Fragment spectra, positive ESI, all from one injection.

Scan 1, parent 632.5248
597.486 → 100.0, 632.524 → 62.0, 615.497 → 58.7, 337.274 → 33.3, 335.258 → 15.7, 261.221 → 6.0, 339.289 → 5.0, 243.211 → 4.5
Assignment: Fragments are those of a diacylglycerol. Mass fits DG 18:2_18:3, C39H66O5, as [M+NH4]+. tR 7.0 min.
Annotated peaks: 243.211: C18H27+; 261.221: C18H29O+; 335.258: C21H35O3+; 337.274: C21H37O3+; 339.289: C21H39O3+; 597.486: C39H65O4+; 615.497: C39H67O5+; 632.524: precursor

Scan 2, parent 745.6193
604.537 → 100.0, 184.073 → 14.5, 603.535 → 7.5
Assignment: C42H86N2O6P+; most likely C42H85N2O6P as [M+H]+. No structure assigned. Likely class: Sphingolipids. tR 7.1 min.
Annotated peaks: 184.073: C5H15NO4P+

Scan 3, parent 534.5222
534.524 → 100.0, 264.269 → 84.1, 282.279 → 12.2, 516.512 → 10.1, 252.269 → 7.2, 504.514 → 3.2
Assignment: Composition C35H68NO2+; not identified further. Likely class: Sphingolipids. tR 7.1 min.
Annotated peaks: 252.269: C17H34N+; 264.269: C18H34N+; 282.279: C18H36NO+; 516.512: C35H66NO+; 534.524: precursor

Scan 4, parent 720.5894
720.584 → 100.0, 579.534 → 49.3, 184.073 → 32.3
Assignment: [M+H]+ of PC O-32:0, C40H82NO7P (rule-based lipid annotation). tR 7.3 min.
Annotated peaks: 184.073: C5H15NO4P+; 579.534: C37H71O4+; 720.584: precursor

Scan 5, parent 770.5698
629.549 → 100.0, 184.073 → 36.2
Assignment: Composition C43H81NO8P+; not identified further. Likely class: Glycerophospholipids. tR 7.3 min.
Annotated peaks: 184.073: C5H15NO4P+; 629.549: C41H73O4+

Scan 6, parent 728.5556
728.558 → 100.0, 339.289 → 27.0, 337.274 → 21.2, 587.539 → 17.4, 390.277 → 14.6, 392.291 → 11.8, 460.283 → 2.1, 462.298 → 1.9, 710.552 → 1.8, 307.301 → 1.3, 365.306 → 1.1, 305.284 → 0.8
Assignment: C41H79NO7P+; most likely C41H78NO7P as [M+H]+. No structure assigned. Likely class: Glycerophospholipids. tR 7.3 min.
Annotated peaks: 307.301: C21H39O+; 337.274: C21H37O3+; 339.289: C21H39O3+; 392.291: C20H43NO4P+; 460.283: C23H43NO6P+; 462.298: C23H45NO6P+; 587.539: C39H71O3+; 710.552: C41H77NO6P+; 728.558: precursor

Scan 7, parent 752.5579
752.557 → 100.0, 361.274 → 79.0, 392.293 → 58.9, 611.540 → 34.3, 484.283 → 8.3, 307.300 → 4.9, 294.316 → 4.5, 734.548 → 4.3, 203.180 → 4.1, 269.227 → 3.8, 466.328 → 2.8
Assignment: [M+H]+ of PE O-38:5, C43H78NO7P. tR 7.3 min.
Annotated peaks: 203.180: C15H23+; 269.227: C20H29+; 294.316: C20H40N+; 307.300: C21H39O+; 361.274: C23H37O3+; 484.283: C25H43NO6P+; 611.540: C41H71O3+; 734.548: C43H77NO6P+; 752.557: precursor

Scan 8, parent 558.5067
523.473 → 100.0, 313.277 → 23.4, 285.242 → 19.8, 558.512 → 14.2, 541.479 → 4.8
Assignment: Tentative composition C33H68NO5+. tR 7.3 min.
Annotated peaks: 285.242: C17H33O3+; 523.473: C33H63O4+; 558.512: precursor

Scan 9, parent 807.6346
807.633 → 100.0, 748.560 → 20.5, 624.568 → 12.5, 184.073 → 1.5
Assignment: [M+Na]+ of SM 40:2;O2, C45H89N2O6P. tR 7.5 min.
Annotated peaks: 748.560: C42H80NNaO6P+; 807.633: precursor

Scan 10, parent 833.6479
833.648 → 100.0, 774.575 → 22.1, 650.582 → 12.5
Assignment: [M+Na]+ of SM 42:3;O2, C47H91N2O6P. tR 7.5 min.
Annotated peaks: 774.575: C44H82NNaO6P+; 833.648: precursor

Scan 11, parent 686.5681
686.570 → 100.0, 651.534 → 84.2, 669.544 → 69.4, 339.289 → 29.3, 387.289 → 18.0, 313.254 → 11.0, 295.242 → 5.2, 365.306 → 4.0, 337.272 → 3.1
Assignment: Head-group and chain ions give diacylglycerol: DG 18:1_22:5, C43H72O5, [M+NH4]+. tR 7.7 min.
Annotated peaks: 295.242: C22H31+; 313.254: C22H33O+; 339.289: C21H39O3+; 365.306: C23H41O3+; 387.289: C25H39O3+; 651.534: C43H71O4+; 669.544: C43H73O5+; 686.570: precursor

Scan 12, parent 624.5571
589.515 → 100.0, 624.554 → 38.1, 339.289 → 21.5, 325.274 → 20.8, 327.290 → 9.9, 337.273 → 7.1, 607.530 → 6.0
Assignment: [M+NH4]+ of DG 35:2, C38H70O5 (rule-based lipid annotation). tR 7.8 min.
Annotated peaks: 325.274: C20H37O3+; 327.290: C20H39O3+; 337.273: C21H37O3+; 339.289: C21H39O3+; 607.530: C38H71O5+; 624.554: precursor

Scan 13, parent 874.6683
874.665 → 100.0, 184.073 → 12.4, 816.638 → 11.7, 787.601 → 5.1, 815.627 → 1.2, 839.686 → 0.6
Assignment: ether phosphatidylcholine; PC O-44:7; C52H92NO7P; [M+H]+. tR 7.8 min.
Annotated peaks: 184.073: C5H15NO4P+; 787.601: C48H84O6P+; 815.627: C50H88O6P+; 816.638: C50H89O6P+•; 874.665: precursor

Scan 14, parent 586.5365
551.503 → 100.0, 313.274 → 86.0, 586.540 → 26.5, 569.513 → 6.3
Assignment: C35H72NO5+; most likely C35H68O5 as [M+NH4]+. No structure assigned. Likely class: Glycerolipids. tR 7.9 min.
Annotated peaks: 313.274: C19H37O3+; 551.503: C35H67O4+; 569.513: C35H69O5+; 586.540: precursor

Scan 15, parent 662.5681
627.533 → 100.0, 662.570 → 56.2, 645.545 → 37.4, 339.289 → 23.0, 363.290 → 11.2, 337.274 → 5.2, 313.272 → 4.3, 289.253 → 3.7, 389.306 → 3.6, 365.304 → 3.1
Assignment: Level 3: DG 18:1_20:3 | C41H72O5 | [M+NH4]+. tR 7.9 min.
Annotated peaks: 313.272: C19H37O3+; 337.274: C21H37O3+; 339.289: C21H39O3+; 363.290: C23H39O3+; 627.533: C41H71O4+; 645.545: C41H73O5+; 662.570: precursor

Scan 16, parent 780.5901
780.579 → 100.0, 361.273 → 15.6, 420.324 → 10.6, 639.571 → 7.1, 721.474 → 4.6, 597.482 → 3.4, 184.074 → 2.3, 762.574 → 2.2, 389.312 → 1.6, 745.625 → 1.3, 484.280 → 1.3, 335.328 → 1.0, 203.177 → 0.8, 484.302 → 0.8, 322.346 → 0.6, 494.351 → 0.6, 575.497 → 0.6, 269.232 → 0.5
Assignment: Composition C45H83NO7P+; not identified further. Likely class: Glycerophospholipids. tR 7.9 min.
Annotated peaks: 184.074: C5H15NO4P+; 322.346: C22H44N+; 361.273: C23H37O3+; 484.280: C25H43NO6P+; 639.571: C43H75O3+

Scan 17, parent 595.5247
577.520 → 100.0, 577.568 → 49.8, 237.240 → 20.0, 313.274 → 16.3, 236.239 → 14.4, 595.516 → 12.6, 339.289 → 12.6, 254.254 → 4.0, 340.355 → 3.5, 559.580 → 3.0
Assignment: C37H71O5+; most likely C37H70O5 as [M+H]+. No structure assigned. Likely class: Glycerolipids. tR 8.0 min.
Annotated peaks: 313.274: C19H37O3+; 339.289: C21H39O3+; 577.520: C37H69O4+

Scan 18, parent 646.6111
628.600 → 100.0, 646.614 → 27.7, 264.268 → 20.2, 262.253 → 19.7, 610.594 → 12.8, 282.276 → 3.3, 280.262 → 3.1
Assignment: C42H80NO3+; most likely C42H79NO3 as [M+H]+. No structure assigned. Likely class: Sphingolipids. tR 8.1 min.
Annotated peaks: 262.253: C18H32N+; 264.268: C18H34N+; 610.594: C42H76NO+; 628.600: C42H78NO2+; 646.614: precursor

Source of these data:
Method: positive mode
Run type: pooled QC
Title: Metabolomics Workbench ST000674 - GNPS - Bmal1-ethanol based diet and liver injury
